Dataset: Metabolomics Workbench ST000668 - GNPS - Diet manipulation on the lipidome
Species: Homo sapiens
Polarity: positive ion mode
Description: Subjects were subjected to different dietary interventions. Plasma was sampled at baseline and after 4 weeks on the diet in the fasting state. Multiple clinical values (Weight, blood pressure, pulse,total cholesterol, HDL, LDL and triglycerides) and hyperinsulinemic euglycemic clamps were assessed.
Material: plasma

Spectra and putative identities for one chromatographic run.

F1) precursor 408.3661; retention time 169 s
57.071|355; 89.060|495
133.084|3362; 149.024|2654
151.092|255; 151.102|382
167.030|500; 177.112|1011
195.122|10000 C8H19O5+; 391.288|656
391.339|4861 C22H47O5+; 408.366|3042 precursor
Call: Ion C22H50NO5+, likely [M+NH4]+ of C22H46O5; structure open. Likely class: Organooxygen compounds. Estimated probability 0.96.
Structure candidates for C22H46O5 [M+NH4]+, most likely first: 2-[2-[2-(2-tetradecoxyethoxy)ethoxy]ethoxy]ethanol, CCCCCCCCCCCCCCOCCOCCOCCOCCO 50%; other 50%

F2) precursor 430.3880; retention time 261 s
156.138|548 C9H18NO+; 174.148|1759 C9H20NO2+
256.263|125; 284.293|248 C18H38NO+
297.277|1577 C19H37O2+; 326.340|4631 C21H44NO+
412.378|150; 430.386|10000 precursor
Call: Ion C25H52NO4+, likely [M+H]+ of C25H51NO4; structure open. Estimated probability 0.73.

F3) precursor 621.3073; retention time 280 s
215.143|124 C15H19O+; 223.051|421 C11H12O3P+
241.061|70; 271.205|310 C19H27O+
279.114|410 C15H20O3P+; 297.124|61
335.176|466 C19H28O3P+; 338.341|194
397.057|113 C17H19O7P2+; 417.157|493 C19H31O6P2+
433.152|161 C19H31O7P2+; 453.121|648 C21H27O7P2+
509.183|2446 C25H35O7P2+; 565.245|1558 C29H43O7P2+
619.322|62; 621.307|10000 precursor
Call: Ion C33H51O7P2+, likely [M+H]+ of C33H50O7P2; structure open. Likely class: Benzene and substituted derivatives. Estimated probability 0.92.
Structure candidates for C33H50O7P2 [M+H]+, most likely first: CC(C)(C)c1ccc(OP2OCC3(CO2)COP(=O)(Oc2ccc(C(C)(C)C)cc2C(C)(C)C)OC3)c(C(C)(C)C)c1 30%; CC(C)(C)c1ccc(OP2(=O)OCC3(CO2)COP(=O)(c2ccc(C(C)(C)C)cc2C(C)(C)C)OC3)c(C(C)(C)C)c1 (in silico) 4%; other 66%

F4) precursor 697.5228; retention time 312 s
146.981|56; 478.387|62
514.458|1758 C32H61NNaO2+; 638.449|2732 C34H66NNaO6P+
695.292|61; 697.522|10000 precursor
Call: Lipid SM 32:1;O2 (C37H75N2O6P, [M+Na]+); chains and positions are not fixed. Estimated probability 0.96.

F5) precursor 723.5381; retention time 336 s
184.073|1671; 540.473|1873 C34H63NNaO2+
664.465|2517 C36H68NNaO6P+; 689.555|1687
704.519|8267; 723.538|10000 precursor
Call: Lipid SM 34:2;O2 (C39H77N2O6P, [M+Na]+); chains and positions are not fixed. Estimated probability 0.92.

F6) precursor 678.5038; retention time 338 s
124.999|377; 149.022|1201
167.032|760; 184.072|9727 C5H15NO4P+
185.075|600; 209.081|317
263.195|243; 364.331|214
366.368|2216; 383.329|2036
383.360|220; 391.285|1042
391.307|222; 436.326|313
436.342|810; 445.367|948
449.337|1168 C24H50O5P+; 449.364|357
451.366|318; 653.435|670
670.462|727; 678.501|10000 precursor
Call: Lipid: PC 28:0 (C36H72NO8P, [M+H]+).

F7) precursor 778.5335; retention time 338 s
184.073|7603 C5H15NO4P+; 668.434|208
678.505|1465; 678.560|289
719.565|1624; 727.504|767
727.571|10000; 778.536|9336 precursor
Call: Fragments are those of a phosphatidylcholine. Mass fits PC 36:6, C44H76NO8P, as [M+H]+.

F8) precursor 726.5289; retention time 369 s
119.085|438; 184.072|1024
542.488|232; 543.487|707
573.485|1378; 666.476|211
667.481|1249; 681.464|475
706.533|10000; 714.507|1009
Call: No annotation.

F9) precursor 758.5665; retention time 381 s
86.097|179; 124.999|410 C2H6O4P+
184.072|4258 C5H15NO4P+; 184.858|426
184.958|373; 185.063|392
185.165|317; 478.326|116
496.336|385; 502.325|167
575.498|156; 718.586|217
755.597|176; 756.137|1096
758.558|10000
Call: [M+H]+ of PC 34:2, C42H80NO8P (rule-based lipid annotation). Sum composition; the individual chains are not resolved.

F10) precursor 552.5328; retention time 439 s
252.267|542 C17H34N+; 264.268|7173 C18H34N+
282.278|848 C18H36NO+; 504.511|236
516.510|830; 534.521|10000 C35H68NO2+
552.531|1451 precursor
Call: Fragments are those of a ceramide. Mass fits Cer 18:1;O2/17:0, C35H69NO3, as [M+H]+.

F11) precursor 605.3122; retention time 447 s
147.116|80; 159.079|98 C11H11O+
213.162|127 C16H21+; 215.142|289 C15H19O+
223.051|688 C11H12O3P+; 241.061|179
243.173|137 C17H23O+; 271.204|803 C19H27O+
279.113|2413 C15H20O3P+; 297.123|326
305.032|79; 335.176|1731 C19H28O3P+
343.084|243; 353.186|76
361.094|144; 399.145|89
417.156|89; 437.125|109
493.186|271; 549.248|391
603.370|156; 605.309|10000 precursor
Call: Level 2: Bis (2,4-di-tert-butylphenyl) pentaerythritol diphosphite | C33H50O6P2 | [M+H]+ | CC(C)(C)c1ccc(OP2OCC3(CO2)COP(Oc2ccc(C(C)(C)C)cc2C(C)(C)C)OC3)c(C(C)(C)C)c1

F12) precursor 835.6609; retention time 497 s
184.073|355; 185.076|61
652.596|1044; 759.565|75
776.587|1805; 802.682|906
816.691|953; 817.657|2615 C47H91N2NaO5P+
835.661|10000 precursor
Call: Lipid SM 42:2;O2 (C47H93N2O6P, [M+Na]+); chains and positions are not fixed. Estimated probability 0.91.

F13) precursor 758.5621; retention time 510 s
184.072|3035 C5H15NO4P+; 252.270|124
264.268|1200 C18H34N+; 282.277|212 C18H36NO+
355.286|246; 381.294|181
549.482|252; 580.535|738
604.595|202; 605.548|493 C39H73O4+
612.605|486; 630.614|4661
636.626|262; 640.581|214
645.536|616 C41H74O3P+; 645.592|444
648.625|919; 654.565|571
654.633|709; 695.546|172
695.586|188; 758.564|10000 precursor
Call: phosphatidylcholine; PC 34:2; C42H80NO8P; [M+H]+.

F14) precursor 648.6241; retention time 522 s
250.253|278; 252.268|557 C17H34N+
262.252|530 C18H32N+; 264.268|6592 C18H34N+
282.278|988 C18H36NO+; 478.383|223
588.602|313; 600.602|982
606.612|1251; 618.614|10000 C41H80NO2+
624.625|1344; 630.612|1635
636.623|1826; 648.625|850 precursor
Call: Fragments are those of a ceramide. Mass fits Cer 18:1;O2/24:1, C42H81NO3, as [M+H]+. Double-bond positions are not determined.

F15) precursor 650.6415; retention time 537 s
252.267|253; 264.268|3557 C18H34N+
282.277|444 C18H36NO+; 614.619|755
632.629|10000; 650.640|1962 precursor
Call: Fragments are those of a ceramide. Mass fits Cer 18:1;O2/24:0, C42H83NO3, as [M+H]+.

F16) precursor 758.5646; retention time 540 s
124.997|89; 177.043|78
184.072|3823 C5H15NO4P+; 219.054|86
237.063|137; 264.267|698 C18H34N+
268.299|100; 279.090|170
368.384|77; 529.457|299
608.388|78; 608.629|317
614.612|108; 632.627|2000
710.380|399; 713.563|2788
751.550|280; 751.581|168
751.620|264; 751.669|231
751.758|447; 758.564|10000 precursor
Call: Level 3: PC 34:2 | C42H80NO8P | [M+H]+.

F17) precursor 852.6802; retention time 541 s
184.072|2708 C5H15NO4P+; 521.452|193
523.468|118; 547.469|110
549.478|150; 575.490|124
599.495|158; 632.628|556
655.614|309; 710.372|135
713.564|680; 751.553|205
751.759|155; 758.562|4558
778.604|121; 779.604|658
782.561|4839; 793.631|119
803.700|188; 838.674|4692
849.935|135; 852.680|10000 precursor
Call: Lipid: PC O-42:4 (C50H94NO7P, [M+H]+).

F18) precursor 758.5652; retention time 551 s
184.072|2905 C5H15NO4P+; 259.242|87
327.228|114; 360.350|109
369.349|4048 C27H45+; 370.355|113
495.441|88; 523.466|493
551.500|399 C35H67O4+; 640.621|1475
671.565|208; 675.659|173
689.564|1346; 695.571|517
730.606|623; 754.539|228
754.682|1497; 758.564|10000 precursor
Call: Lipid: PC 34:2 (C42H80NO8P, [M+H]+).

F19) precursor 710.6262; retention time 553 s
367.335|81 C27H43+; 369.351|1410 C27H45+
411.346|1801 C25H47O4+; 437.362|2002 C27H49O4+
439.377|847 C27H51O4+; 465.393|1295 C29H53O4+
467.409|570 C29H55O4+; 493.424|1067 C31H57O4+
495.439|149 C31H59O4+; 521.455|1449 C33H61O4+
523.468|251; 549.486|1155 C35H65O4+
577.517|502 C37H69O4+; 580.536|149
640.626|1394; 671.572|84
688.570|1161; 688.643|72
692.627|170; 695.576|853
708.354|72; 710.628|10000 precursor
Call: [M+NH4]+ of TG 40:1, C43H80O6 (rule-based lipid annotation).

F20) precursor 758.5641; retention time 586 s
184.073|2952 C5H15NO4P+; 467.408|4373 C29H55O4+
495.439|4407 C31H59O4+; 523.470|3157 C33H63O4+
551.496|1545; 740.673|3318
750.548|401; 750.659|307
750.691|88; 756.122|91
758.565|10000 precursor
Call: Fragments are those of a phosphatidylcholine. Mass fits PC 34:2, C42H80NO8P, as [M+H]+. Sum composition; the individual chains are not resolved.

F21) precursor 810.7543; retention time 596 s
88.113|555; 184.072|1964
453.394|276; 467.409|844 C29H55O4+
481.423|3203 C30H57O4+; 495.438|2864 C31H59O4+
509.451|3215; 523.469|720 C33H63O4+
537.484|2228 C34H65O4+; 551.501|910 C35H67O4+
565.515|533 C36H69O4+; 579.533|218
752.278|253; 754.684|8955
785.588|1979; 785.656|10000
810.745|1898 precursor
Call: Level 3: TG 47:0 | C50H96O6 | [M+NH4]+.

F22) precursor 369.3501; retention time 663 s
81.072|431; 95.087|432
105.071|224; 107.087|206
109.102|399; 119.086|314
121.102|274 C9H13+; 123.117|224 C9H15+
133.101|374 C10H13+; 135.117|659 C10H15+
147.117|1083 C11H15+; 149.133|445 C11H17+
161.133|1129 C12H17+; 175.148|483 C13H19+
189.163|240 C14H21+; 203.179|226 C15H23+
215.180|320 C16H23+; 233.226|207 C17H29+
243.210|316 C18H27+; 257.225|240 C19H29+
259.241|266 C19H31+; 369.351|10000 precursor
Call: Composition C27H45+; not identified further. Likely class: Steroids and steroid derivatives. Estimated probability 1.00.

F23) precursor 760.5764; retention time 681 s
184.073|6665 C5H15NO4P+; 369.351|7295 C27H45+
391.287|312; 429.372|2338
445.371|204; 492.404|901 C30H54NO4+
670.644|980; 758.562|10000
760.576|7017 precursor
Call: [M+H]+ of PC 34:1, C42H82NO8P (rule-based lipid annotation).
